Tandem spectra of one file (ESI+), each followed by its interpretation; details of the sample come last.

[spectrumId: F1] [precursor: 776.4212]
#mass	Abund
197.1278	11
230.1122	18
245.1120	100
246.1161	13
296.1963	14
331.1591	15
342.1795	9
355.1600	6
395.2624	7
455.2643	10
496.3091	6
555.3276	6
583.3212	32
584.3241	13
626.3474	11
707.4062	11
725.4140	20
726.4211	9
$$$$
Unknown. It comes off at 4.2 min.

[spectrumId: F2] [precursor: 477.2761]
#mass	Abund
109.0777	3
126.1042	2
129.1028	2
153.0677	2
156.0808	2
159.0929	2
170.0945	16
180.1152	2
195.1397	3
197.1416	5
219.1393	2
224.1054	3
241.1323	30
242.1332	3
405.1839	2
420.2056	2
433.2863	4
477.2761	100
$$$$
Unknown. It comes off at 3.9 min.

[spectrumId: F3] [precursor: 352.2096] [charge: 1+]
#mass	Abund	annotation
70.0647	15	C4H8N+
109.1009	17	C8H13+
114.0541	6	C5H8NO2+
116.0694	44	C5H10NO2+
135.0801	8	C9H11O+
137.0962	8	C9H13O+
139.0747	18	C8H11O2+
149.1327	18	C11H17+
151.1469	20	C11H19+
167.1415	18	C11H19O+
177.1226	9
191.1432	10	C13H19O+
195.1373	49	C12H19O2+
196.1394	9
306.2041	100	C18H28NO3+
307.2088	19
334.2015	5	C19H28NO4+
352.2082	5	C19H30NO5+ (precursor)
$$$$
Likely formula C19H29NO5 ([M+H]+, ion C19H30NO5+). Class: Carboxylic acids and derivatives. This ion alone may not settle the call. Confidence 0.89. It comes off at 5.0 min.

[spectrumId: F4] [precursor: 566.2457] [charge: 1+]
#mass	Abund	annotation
70.0650	11	C4H8N+
84.0807	10	C5H10N+
129.1016	39	C6H13N2O+
132.1017	12	C6H14NO2+
141.1005	14	C7H13N2O+
161.0912	23	C6H13N2O3+
169.0959	13	C8H13N2O2+
171.0760	53	C7H11N2O3+
189.0869	30	C7H13N2O4+
219.0790	100
219.1331	28	C9H19N2O4+
220.0819	11
226.1546	12	C11H20N3O2+
229.1546	13
247.0737	49
320.1801	12
330.1100	20
348.1217	18	C13H22N3O6S+
$$$$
Likely formula C22H39N5O10S ([M+H]+, ion C22H40N5O10S+). Confidence 0.96. It comes off at 3.1 min.

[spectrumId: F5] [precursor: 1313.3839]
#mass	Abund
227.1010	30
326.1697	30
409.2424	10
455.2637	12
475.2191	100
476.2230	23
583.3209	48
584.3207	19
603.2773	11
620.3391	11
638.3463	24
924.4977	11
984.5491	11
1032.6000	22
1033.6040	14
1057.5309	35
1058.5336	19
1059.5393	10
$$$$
Unknown. It comes off at 5.0 min.

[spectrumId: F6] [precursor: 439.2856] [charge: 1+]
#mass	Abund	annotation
70.0651	21	C4H8N+
84.0807	3
86.0956	15	C5H12N+
98.0592	9	C5H8NO+
116.0693	4
126.0532	10	C6H8NO2+
129.1001	8	C6H13N2O+
167.1160	3
169.1313	4
183.1467	26	C10H19N2O+
184.1512	3
195.1104	5	C10H15N2O2+
211.1418	18	C11H19N2O2+
229.1519	100	C11H21N2O3+
230.1548	14
326.2033	75	C16H28N3O4+
327.2062	13
439.2823	3
$$$$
Likely formula C22H38N4O5 ([M+H]+, ion C22H39N4O5+). Confidence 0.99. It comes off at 3.4 min.
Ranked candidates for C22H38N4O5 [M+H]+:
- 13% CC(C)CC(N)C(=O)N1CCCC1C(=O)N1CCCC1C(=O)NC(CC(C)C)C(=O)O
- 6% CCC(C)C(N)C(=O)N1CCCC1C(=O)N1CCCC1C(=O)NC(CC(C)C)C(=O)O (in silico)
- 5% CCC(C)C(N)C(=O)N1CCCC1C(=O)N1CCCC1C(=O)NC(C(=O)O)C(C)CC (in silico)
- 4% CCC(C)C(NC(=O)C1CCCN1C(=O)C1CCCN1C(=O)C(N)CC(C)C)C(=O)O (in silico)
- 72% other

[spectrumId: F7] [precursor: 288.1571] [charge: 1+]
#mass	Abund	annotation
95.0859	5	C7H11+
109.1005	4
115.0538	10	C9H7+
135.1156	3
137.0588	38	C8H9O2+
138.0627	3
143.0478	13	C10H7O+
147.0800	4
152.1065	4
160.0519	11
161.0597	7	C10H9O2+
171.0441	18	C11H7O2+
172.0474	4
175.0741	9	C11H11O2+
188.0441	7
203.0691	100	C12H11O3+
204.0721	14
288.1601	11	C17H22NO3+ (precursor)
$$$$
Composition C17H22NO3+; not identified further. Class: Phenols. Confidence 1.00. It comes off at 4.9 min.

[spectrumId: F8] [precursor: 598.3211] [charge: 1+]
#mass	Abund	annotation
70.0660	14	C4H8N+
133.0613	4
155.0823	4	C7H11N2O2+
159.0775	4
173.1299	4
183.1502	47	C10H19N2O+
184.1538	5
211.1447	3
213.0879	7
230.1147	100
231.1181	11
240.1722	6	C17H22N+
256.1305	35
257.1329	5
341.2201	37
342.2228	7
369.2155	12	C22H29N2O3+
598.3215	9	C26H44N7O9+ (precursor)
$$$$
Likely formula C26H43N7O9 ([M+H]+, ion C26H44N7O9+). Class: Polypeptides. Confidence 0.97. It comes off at 2.8 min.
Ranked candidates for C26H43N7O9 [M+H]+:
- 15% CCC(C)C(NC(=O)C1CCCN1C(=O)CNC(=O)C(N)C(C)O)C(=O)N1CCCC1C(=O)NC(CC(N)=O)C(=O)O (in silico)
- 85% other

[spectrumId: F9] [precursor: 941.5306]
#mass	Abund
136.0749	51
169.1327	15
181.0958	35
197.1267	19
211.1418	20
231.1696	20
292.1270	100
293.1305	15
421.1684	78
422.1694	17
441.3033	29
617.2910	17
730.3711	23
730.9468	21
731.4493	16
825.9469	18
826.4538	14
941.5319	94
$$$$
Unassigned. It comes off at 4.5 min.

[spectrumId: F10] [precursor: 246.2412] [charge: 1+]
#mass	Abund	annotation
70.0659	3
88.0749	8
102.0912	5
106.0387	3
106.0852	13
145.0248	1
163.0397	1
175.0359	3
179.1045	2
184.2042	2	C12H26N+
202.2183	4
228.2308	21	C14H30NO+
229.2352	3
246.2412	100	C14H32NO2+ (precursor)
$$$$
Composition C14H32NO2+; not identified further. Confidence 1.00. It comes off at 4.6 min.

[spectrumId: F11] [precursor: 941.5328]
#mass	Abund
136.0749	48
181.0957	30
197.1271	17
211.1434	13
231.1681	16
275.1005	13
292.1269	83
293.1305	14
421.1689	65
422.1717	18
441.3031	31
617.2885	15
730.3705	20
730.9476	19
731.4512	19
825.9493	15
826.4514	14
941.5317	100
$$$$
Unknown. It comes off at 4.5 min.

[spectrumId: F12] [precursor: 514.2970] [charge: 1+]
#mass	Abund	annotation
70.0652	12	C4H8N+
102.0551	5	C4H8NO2+
112.0872	12	C5H10N3+
115.0865	10	C5H11N2O+
129.1025	7	C6H13N2O+
130.0504	7	C5H8NO3+
140.0809	5	C6H10N3O+
183.1499	4	C10H19N2O+
227.1127	5
229.1541	45	C11H21N2O3+
230.1588	7
258.1549	11	C10H20N5O3+
286.1499	34	C11H20N5O4+
287.1537	5
368.2274	7	C17H30N5O4+
401.2151	20
402.2170	5
514.2972	100	C22H40N7O7+ (precursor)
$$$$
Likely formula C22H39N7O7 ([M+H]+, ion C22H40N7O7+). Confidence 0.96. It comes off at 2.6 min.

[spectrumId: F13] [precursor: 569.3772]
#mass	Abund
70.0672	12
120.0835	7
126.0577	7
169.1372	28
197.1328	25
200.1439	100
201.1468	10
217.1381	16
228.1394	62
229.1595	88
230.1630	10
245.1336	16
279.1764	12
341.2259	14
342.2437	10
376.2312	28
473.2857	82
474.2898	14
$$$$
No confident match or formula. It comes off at 3.9 min.

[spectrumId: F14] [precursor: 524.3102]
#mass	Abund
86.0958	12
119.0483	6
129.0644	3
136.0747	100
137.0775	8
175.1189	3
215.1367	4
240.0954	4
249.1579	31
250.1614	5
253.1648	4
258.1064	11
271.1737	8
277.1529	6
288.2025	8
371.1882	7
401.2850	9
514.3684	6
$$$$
Unassigned. It comes off at 4.1 min.

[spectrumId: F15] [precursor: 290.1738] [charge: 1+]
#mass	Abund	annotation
86.0951	2
91.0526	1
94.0405	2
109.1002	2
112.0744	3
122.0350	3
131.0494	2
137.0592	100	C8H9O2+
138.0631	8
138.0900	13	C8H12NO+
145.0634	2
152.1070	3
153.1115	2
154.1223	5	C9H16NO+
163.0754	5	C10H11O2+
186.1305	1
242.1188	1
290.1733	24	C17H24NO3+ (precursor)
$$$$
Composition C17H24NO3+; not identified further. Confidence 0.99. It comes off at 4.8 min.

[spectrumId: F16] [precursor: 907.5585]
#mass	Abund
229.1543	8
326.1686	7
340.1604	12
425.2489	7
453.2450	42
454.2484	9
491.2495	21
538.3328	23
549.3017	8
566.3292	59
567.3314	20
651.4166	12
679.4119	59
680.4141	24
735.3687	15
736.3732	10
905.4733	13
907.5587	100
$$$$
No annotation. It comes off at 4.2 min.

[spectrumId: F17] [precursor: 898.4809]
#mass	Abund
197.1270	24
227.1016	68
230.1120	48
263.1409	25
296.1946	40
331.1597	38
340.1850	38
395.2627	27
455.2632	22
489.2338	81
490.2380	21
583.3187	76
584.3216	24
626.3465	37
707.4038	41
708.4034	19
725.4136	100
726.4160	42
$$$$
No confident match or formula. It comes off at 4.6 min.

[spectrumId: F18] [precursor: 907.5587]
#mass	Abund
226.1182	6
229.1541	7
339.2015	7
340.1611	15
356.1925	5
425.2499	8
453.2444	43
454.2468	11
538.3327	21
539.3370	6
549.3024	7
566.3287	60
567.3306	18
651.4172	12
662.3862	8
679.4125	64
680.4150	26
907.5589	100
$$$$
No confident match or formula. It comes off at 4.2 min.

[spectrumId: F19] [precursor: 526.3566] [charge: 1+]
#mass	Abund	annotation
70.0651	12	C4H8N+
86.0957	20	C5H12N+
129.1017	13	C6H13N2O+
136.0750	14	C8H10NO+
183.1483	75	C10H19N2O+
184.1501	9
199.1791	8	C11H23N2O+
203.1380	17	C9H19N2O3+
211.1429	100	C11H19N2O2+
212.1458	12
227.1752	7	C12H23N2O2+
263.1367	25	C14H19N2O3+
324.2265	34	C17H30N3O3+
325.2317	8
413.2745	23
414.2754	6
437.3109	7	C23H41N4O4+
526.3582	11	C26H48N5O6+ (precursor)
$$$$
Likely formula C26H47N5O6 ([M+H]+, ion C26H48N5O6+). Confidence 0.98. It comes off at 3.6 min.

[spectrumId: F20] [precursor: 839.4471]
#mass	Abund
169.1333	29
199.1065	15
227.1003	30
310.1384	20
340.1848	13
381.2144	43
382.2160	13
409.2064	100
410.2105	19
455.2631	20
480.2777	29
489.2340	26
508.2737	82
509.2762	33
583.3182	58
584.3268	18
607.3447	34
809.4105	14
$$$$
No confident match or formula. It comes off at 4.9 min.

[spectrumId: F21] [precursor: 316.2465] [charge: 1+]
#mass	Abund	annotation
85.0282	100	C4H5O2+
86.0313	4
95.0843	3
102.0899	4
129.0722	3
131.0480	2
137.1345	2
144.1010	10	C7H14NO2+
149.0585	2
155.1435	10	C10H19O+
156.1461	2
157.0658	2
158.1530	19	C9H20NO+
159.1567	2
187.0743	8
229.0842	2
257.1733	12	C14H25O4+
316.2484	31	C17H34NO4+ (precursor)
$$$$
Level 3: CAR 10:0 | C17H33NO4 | [M+H]+. Branching and the place of the chain on the backbone are not determined. It comes off at 5.0 min.

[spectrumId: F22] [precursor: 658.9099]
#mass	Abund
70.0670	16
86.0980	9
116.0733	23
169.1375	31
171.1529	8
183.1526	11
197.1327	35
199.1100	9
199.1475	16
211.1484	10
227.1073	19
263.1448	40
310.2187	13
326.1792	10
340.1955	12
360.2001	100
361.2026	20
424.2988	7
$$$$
Unassigned. It comes off at 3.9 min.

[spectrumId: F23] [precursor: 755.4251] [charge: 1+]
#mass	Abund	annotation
70.0655	8	C4H8N+
115.0854	9	C5H11N2O+
129.1007	9	C6H13N2O+
198.1219	13	C9H16N3O2+
226.1177	71	C10H16N3O3+
227.1203	11
355.1592	78
356.1633	15
454.2269	47
455.2292	12
525.2634	28
526.2643	7
568.2949	9
585.3199	100
586.3221	34
624.3315	27
625.3331	8
755.4255	18	C34H59N8O11+ (precursor)
$$$$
Likely formula C34H58N8O11 ([M+H]+, ion C34H59N8O11+). Confidence 0.91. It comes off at 3.6 min.

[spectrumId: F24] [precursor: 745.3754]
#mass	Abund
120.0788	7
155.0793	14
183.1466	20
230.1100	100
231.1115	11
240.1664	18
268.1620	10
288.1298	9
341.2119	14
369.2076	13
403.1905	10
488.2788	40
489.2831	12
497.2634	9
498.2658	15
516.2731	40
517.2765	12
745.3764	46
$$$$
Unassigned. It comes off at 3.3 min.

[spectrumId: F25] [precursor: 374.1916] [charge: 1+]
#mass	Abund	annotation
138.0512	6	C5H9NNaO2+
277.1396	16
278.1440	5
302.1010	3	C14H17NNaO5+
328.1847	2	C18H27NNaO3+
374.1917	100	C19H29NNaO5+ (precursor)
$$$$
Likely formula C19H29NO5 ([M+Na]+, ion C19H29NNaO5+). Confidence 0.95. It comes off at 5.0 min.

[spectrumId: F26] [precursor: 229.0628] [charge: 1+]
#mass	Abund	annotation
80.0498	3
82.0649	5	C5H8N+
84.0808	4	C5H10N+
108.0436	17	C6H6NO+
110.0703	3
125.0699	8	C6H9N2O+
129.1013	3
131.0146	3
139.0448	3
140.0524	3
158.0263	47	C6H8NO2S+
158.0944	4
159.0296	3
186.0569	6	C8H12NO2S+
212.0362	100	C9H10NO3S+
213.0395	9
214.0332	4
229.0633	10	C9H13N2O3S+ (precursor)
$$$$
Composition C9H13N2O3S+; not identified further. Confidence 1.00. It comes off at 2.4 min.

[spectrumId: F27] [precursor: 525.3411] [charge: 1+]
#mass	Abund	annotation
70.0653	21	C4H8N+
84.0806	10	C5H10N+
110.0725	10
116.0717	10	C5H10NO2+
129.1027	70	C6H13N2O+
141.1023	42	C7H13N2O+
169.0978	49	C8H13N2O2+
226.1568	94	C16H20N+
227.1565	12
279.1849	15	C19H23N2+
297.1939	69
298.1982	16
339.2390	12
382.2798	14
392.2681	16
410.2770	100
411.2806	24
525.3408	20	C25H45N6O6+ (precursor)
$$$$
Likely formula C25H44N6O6 ([M+H]+, ion C25H45N6O6+). Confidence 0.93. It comes off at 2.8 min.
Ranked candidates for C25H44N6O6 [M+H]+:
- 8% CCC(C)C(NC(=O)C(CCCCN)NC(=O)C1CCCN1C(=O)C(C)N)C(=O)N1CCCC1C(=O)O (in silico)
- 4% CCC(C)C(NC(=O)C(C)NC(=O)C(CCCCN)NC(=O)C1CCCN1)C(=O)N1CCCC1C(=O)O (in silico)
- 4% CC(C)CC(NC(=O)C(CCCCN)NC(=O)C1CCCN1C(=O)C(C)N)C(=O)N1CCCC1C(=O)O (in silico)
- 84% other

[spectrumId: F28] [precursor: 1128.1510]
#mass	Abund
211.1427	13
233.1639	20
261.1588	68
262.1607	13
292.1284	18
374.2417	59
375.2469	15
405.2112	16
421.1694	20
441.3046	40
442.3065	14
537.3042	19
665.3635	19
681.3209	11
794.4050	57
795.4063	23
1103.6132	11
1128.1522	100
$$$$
No confident match or formula. It comes off at 4.9 min.

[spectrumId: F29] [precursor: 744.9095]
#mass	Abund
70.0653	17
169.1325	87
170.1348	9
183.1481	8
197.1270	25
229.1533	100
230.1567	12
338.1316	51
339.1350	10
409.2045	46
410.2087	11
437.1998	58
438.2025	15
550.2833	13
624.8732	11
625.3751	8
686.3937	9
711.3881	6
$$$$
Not annotated. It comes off at 4.4 min.

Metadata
Source given for the study: food metagenome
Instrument: maXis
Preparation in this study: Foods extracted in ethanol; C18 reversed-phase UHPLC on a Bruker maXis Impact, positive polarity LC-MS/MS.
Run details: method: C18 RP-UHPLC, positive mode, maXis Impact; dose: 1x dilution; extract: ethanol; material: food
Title: FOOD Project - Plate 1
Keywords: Global FoodOmics, plate_1, simple and complex
MassIVE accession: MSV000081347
